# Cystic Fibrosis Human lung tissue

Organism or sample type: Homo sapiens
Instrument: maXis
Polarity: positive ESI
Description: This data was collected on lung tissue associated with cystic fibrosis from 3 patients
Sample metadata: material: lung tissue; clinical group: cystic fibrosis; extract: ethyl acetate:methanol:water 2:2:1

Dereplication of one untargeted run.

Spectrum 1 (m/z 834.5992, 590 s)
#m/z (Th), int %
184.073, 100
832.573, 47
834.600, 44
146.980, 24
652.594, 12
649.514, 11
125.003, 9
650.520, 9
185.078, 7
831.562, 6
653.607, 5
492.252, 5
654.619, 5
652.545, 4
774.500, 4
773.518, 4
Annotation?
Lipid PC 40:6 (C48H84NO8P, [M+H]+); chains and positions are not fixed. Estimated probability 0.94.
Annotated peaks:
- 492.252 C26H39NO6P+
- 653.607 C41H81O5+
- 654.619 C44H80NO2+
- 834.600 C48H85NO8P+ precursor

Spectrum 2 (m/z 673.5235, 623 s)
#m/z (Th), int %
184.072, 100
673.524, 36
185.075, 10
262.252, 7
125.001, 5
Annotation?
sphingomyelin; SM 32:2;O2; C37H73N2O6P; [M+H]+. Only the total of carbons and double bonds is known.
Annotated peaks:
- 262.252 C18H32N+
- 673.524 C37H74N2O6P+ precursor

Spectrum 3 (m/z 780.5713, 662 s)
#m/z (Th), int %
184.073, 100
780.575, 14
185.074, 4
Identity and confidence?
Unknown.

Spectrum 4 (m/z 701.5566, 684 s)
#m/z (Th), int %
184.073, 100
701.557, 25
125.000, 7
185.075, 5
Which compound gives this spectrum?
C39H78N2O6P+; most likely C39H77N2O6P as [M+H]+. No structure assigned. Estimated probability 0.99.

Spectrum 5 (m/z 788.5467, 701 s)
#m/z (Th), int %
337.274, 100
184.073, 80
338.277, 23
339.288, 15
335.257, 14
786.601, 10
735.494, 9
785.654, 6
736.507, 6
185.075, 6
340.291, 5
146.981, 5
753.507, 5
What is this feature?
The ion is C42H79NO10P+. Estimated probability 0.98.
Annotated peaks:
- 335.257 C21H35O3+
- 337.274 C21H37O3+
- 339.288 C21H39O3+
- 735.494 C42H72O8P+
- 736.507 C38H75NO10P+
- 753.507 C42H74O9P+

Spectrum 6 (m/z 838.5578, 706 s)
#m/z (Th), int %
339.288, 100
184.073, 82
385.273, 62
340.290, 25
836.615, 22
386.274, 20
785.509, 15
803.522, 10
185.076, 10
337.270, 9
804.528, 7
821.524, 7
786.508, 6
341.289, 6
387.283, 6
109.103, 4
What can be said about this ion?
The ion is C46H81NO10P+. Estimated probability 0.95.
Annotated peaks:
- 337.270 C21H37O3+
- 339.288 C21H39O3+
- 785.509 C46H74O8P+
- 786.508 C45H73NO8P+
- 803.522 C46H76O9P+

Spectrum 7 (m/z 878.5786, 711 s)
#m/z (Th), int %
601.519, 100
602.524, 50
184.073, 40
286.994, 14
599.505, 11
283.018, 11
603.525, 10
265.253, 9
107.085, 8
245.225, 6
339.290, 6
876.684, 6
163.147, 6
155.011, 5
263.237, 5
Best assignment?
The ion is C45H85NO13P+. Class: Glycerophospholipids. Estimated probability 0.97.
Annotated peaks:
- 107.085 C8H11+
- 163.147 C12H19+
- 245.225 C18H29+
- 263.237 C18H31O+
- 265.253 C18H33O+
- 286.994 C10H8O8P+
- 339.290 C21H39O3+
- 599.505 C39H67O4+
- 601.519 C39H69O4+

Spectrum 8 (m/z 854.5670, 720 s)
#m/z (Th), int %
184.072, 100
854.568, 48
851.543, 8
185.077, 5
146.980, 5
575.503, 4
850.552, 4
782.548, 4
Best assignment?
Lipid PC 42:10 (C50H80NO8P, [M+H]+); chains and positions are not fixed. Estimated probability 0.91.
Annotated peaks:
- 575.503 C37H67O4+
- 782.548 C47H77NO6P+
- 854.568 C50H81NO8P+ precursor

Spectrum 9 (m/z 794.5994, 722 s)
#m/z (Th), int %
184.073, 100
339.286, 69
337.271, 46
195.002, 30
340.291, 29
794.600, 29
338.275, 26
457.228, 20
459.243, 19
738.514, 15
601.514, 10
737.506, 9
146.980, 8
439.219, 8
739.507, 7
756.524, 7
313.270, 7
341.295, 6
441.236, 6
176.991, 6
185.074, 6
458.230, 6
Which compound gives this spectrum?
The ion is C44H86NNaO7P+. Class: Glycerophospholipids. Another ion of the same compound would help confirm this. Estimated probability 0.90.
Annotated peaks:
- 195.002 C3H9NaO6P+
- 439.219 C21H37NaO6P+
- 441.236 C21H39NaO6P+
- 457.228 C21H39NaO7P+
- 794.600 C44H86NNaO7P+ precursor

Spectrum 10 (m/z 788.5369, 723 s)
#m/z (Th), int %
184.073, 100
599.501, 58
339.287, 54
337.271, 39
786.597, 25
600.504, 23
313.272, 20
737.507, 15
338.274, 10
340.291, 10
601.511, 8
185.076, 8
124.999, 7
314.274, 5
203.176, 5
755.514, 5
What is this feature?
The ion is C42H79NO10P+. Class: Glycerophospholipids. Estimated probability 0.95.
Annotated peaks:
- 313.272 C19H37O3+
- 337.271 C21H37O3+
- 339.287 C21H39O3+
- 599.501 C39H67O4+

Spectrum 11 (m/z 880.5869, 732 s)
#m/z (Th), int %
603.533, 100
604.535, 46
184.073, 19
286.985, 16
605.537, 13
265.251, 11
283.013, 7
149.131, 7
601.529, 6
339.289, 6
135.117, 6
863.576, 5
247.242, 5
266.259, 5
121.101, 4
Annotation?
PI 36:2, C45H83O13P, [M+NH4]+; phosphatidylinositol by its class-specific fragments. Sum composition; the individual chains are not resolved.
Annotated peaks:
- 121.101 C9H13+
- 135.117 C10H15+
- 149.131 C11H17+
- 247.242 C18H31+
- 265.251 C18H33O+
- 283.013 C15H8O4P+
- 339.289 C21H39O3+
- 603.533 C39H71O4+

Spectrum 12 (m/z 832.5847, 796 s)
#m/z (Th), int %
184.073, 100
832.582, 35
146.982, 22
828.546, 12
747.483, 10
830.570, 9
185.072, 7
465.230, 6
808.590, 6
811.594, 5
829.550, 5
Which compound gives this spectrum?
The ion is C46H84NNaO8P+. Another ion of the same compound would help confirm this. Estimated probability 0.95.
Annotated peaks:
- 808.590 C46H83NO8P+
- 832.582 C46H84NNaO8P+ precursor

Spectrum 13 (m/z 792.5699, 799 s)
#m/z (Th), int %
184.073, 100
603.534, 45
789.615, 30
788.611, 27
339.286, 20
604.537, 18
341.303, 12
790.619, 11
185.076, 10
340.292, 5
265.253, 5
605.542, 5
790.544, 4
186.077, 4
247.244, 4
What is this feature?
Level 3: PG 36:2 | C42H79O10P | [M+NH4]+. Sum composition; the individual chains are not resolved.
Annotated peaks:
- 247.244 C18H31+
- 265.253 C18H33O+
- 339.286 C21H39O3+
- 341.303 C21H41O3+
- 603.534 C39H71O4+

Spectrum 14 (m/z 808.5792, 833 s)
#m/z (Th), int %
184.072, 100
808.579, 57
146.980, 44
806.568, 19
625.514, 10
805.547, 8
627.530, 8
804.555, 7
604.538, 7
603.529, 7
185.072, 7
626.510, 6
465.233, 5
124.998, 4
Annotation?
The ion is C44H84NNaO8P+. Another ion of the same compound would help confirm this. Estimated probability 0.94.

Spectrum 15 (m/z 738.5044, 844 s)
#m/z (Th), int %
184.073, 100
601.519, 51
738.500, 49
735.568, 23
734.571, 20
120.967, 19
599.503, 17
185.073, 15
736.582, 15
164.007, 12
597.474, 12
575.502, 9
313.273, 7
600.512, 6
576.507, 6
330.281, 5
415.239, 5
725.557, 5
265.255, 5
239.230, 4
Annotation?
The ion is C39H74NNaO8P+. Another ion of the same compound would help confirm this. Estimated probability 0.90.
Annotated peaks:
- 164.007 C2H8NNaO4P+
- 313.273 C19H37O3+
- 330.281 C22H36NO+
- 599.503 C37H68NaO4+
- 601.519 C37H70NaO4+
- 738.500 C39H74NNaO8P+ precursor

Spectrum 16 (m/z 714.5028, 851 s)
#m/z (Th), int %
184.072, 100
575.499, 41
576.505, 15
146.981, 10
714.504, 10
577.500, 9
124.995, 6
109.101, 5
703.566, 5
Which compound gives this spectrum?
The ion is C37H74NNaO8P+. Class: Glycerophospholipids. Another ion of the same compound would help confirm this. Estimated probability 0.93.
Annotated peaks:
- 109.101 C8H13+
- 575.499 C35H68NaO4+
- 714.504 C37H74NNaO8P+ precursor

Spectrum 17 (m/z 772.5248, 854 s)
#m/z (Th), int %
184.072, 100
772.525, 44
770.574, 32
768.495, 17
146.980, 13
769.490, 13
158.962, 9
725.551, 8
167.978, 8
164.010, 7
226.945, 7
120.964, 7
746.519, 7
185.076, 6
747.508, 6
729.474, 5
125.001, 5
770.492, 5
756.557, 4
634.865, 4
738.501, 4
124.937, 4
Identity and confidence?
The ion is C43H76NNaO7P+. Class: Glycerophospholipids. Another ion of the same compound would help confirm this. Estimated probability 0.97.

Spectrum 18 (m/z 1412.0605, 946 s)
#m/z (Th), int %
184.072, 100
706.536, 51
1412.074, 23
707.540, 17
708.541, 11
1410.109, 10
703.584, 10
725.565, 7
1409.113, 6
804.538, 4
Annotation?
Lipid PC 30:0 (C38H76NO8P, [2M+H]+); chains and positions are not fixed. Another ion of the same compound would help confirm this. Estimated probability 0.90.

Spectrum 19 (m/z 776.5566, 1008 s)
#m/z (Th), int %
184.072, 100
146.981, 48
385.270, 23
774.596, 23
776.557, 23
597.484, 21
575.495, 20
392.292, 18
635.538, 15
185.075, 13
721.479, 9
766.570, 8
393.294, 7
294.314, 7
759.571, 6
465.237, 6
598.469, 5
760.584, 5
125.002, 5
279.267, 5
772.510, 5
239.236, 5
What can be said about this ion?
The ion is C45H79NO7P+. Estimated probability 0.94.
Annotated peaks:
- 239.236 C16H31O+
- 279.267 C19H35O+
- 294.314 C20H40N+
- 465.237 C25H38O6P+
- 776.557 C45H79NO7P+ precursor

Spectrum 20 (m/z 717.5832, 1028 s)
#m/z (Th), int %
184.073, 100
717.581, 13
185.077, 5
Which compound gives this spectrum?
C40H82N2O6P+; most likely C40H81N2O6P as [M+H]+. No structure assigned. Estimated probability 0.94.
